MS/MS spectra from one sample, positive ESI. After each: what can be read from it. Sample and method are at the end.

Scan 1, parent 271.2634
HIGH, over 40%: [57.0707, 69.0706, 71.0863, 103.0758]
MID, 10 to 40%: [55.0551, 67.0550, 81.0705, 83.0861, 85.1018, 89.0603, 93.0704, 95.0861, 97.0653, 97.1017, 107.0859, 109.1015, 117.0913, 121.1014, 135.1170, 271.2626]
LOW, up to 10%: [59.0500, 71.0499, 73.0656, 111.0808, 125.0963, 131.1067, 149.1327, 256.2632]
Formula C17H34O2 ([M+H]+), rings plus double bonds: 1. No structure assigned. Retention time: 2791 s.
Peak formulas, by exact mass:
  55.0551 C4H7+
  57.0707 C4H9+
  59.0500 C3H7O+
  67.0550 C5H7+
  69.0706 C5H9+
  71.0499 C4H7O+
  71.0863 C5H11+
  73.0656 C4H9O+
  81.0705 C6H9+
  83.0861 C6H11+
  85.1018 C6H13+
  93.0704 C7H9+
  95.0861 C7H11+
  97.0653 C6H9O+
  97.1017 C7H13+
  103.0758 C5H11O2+
  107.0859 C8H11+
  109.1015 C8H13+
  111.0808 C7H11O+
  117.0913 C6H13O2+
  121.1014 C9H13+
  125.0963 C8H13O+
  131.1067 C7H15O2+
  135.1170 C10H15+
  149.1327 C11H17+
  271.2626 C17H35O2+ (precursor)

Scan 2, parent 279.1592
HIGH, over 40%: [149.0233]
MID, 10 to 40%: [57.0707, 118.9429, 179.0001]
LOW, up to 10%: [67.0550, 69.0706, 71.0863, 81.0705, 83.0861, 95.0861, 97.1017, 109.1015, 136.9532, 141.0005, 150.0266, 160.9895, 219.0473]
C16H22O4, [M+H]+: Dibutyl phthalate or an isomer (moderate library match). CCCCOC(=O)c1ccccc1C(=O)OCCCC. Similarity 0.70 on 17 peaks. Retention time: 2792 s.
Peak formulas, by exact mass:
  67.0550 C5H7+
  69.0706 C5H9+
  81.0705 C6H9+
  95.0861 C7H11+
  109.1015 C8H13+
  149.0233 C8H5O3+

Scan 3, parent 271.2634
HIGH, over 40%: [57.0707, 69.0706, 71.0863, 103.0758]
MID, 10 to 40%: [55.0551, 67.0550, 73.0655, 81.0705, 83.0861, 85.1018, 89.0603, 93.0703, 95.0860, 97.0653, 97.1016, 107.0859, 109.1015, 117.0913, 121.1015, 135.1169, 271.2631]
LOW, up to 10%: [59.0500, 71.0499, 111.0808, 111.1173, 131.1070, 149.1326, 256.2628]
Formula C17H34O2 ([M+H]+), rings plus double bonds: 1. No structure assigned. Retention time: 2801 s.
Peak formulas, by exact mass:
  55.0551 C4H7+
  57.0707 C4H9+
  59.0500 C3H7O+
  67.0550 C5H7+
  69.0706 C5H9+
  71.0499 C4H7O+
  71.0863 C5H11+
  73.0655 C4H9O+
  81.0705 C6H9+
  83.0861 C6H11+
  85.1018 C6H13+
  93.0703 C7H9+
  95.0860 C7H11+
  97.0653 C6H9O+
  97.1016 C7H13+
  103.0758 C5H11O2+
  107.0859 C8H11+
  109.1015 C8H13+
  111.0808 C7H11O+
  111.1173 C8H15+
  117.0913 C6H13O2+
  121.1015 C9H13+
  131.1070 C7H15O2+
  135.1169 C10H15+
  149.1326 C11H17+
  271.2631 C17H35O2+ (precursor)

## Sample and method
Organism: Theonella swinhoei
Acquired on: Q Exactive
Preparation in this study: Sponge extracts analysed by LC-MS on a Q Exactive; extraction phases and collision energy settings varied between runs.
Project: Theonella swinhoei (white chemotype)
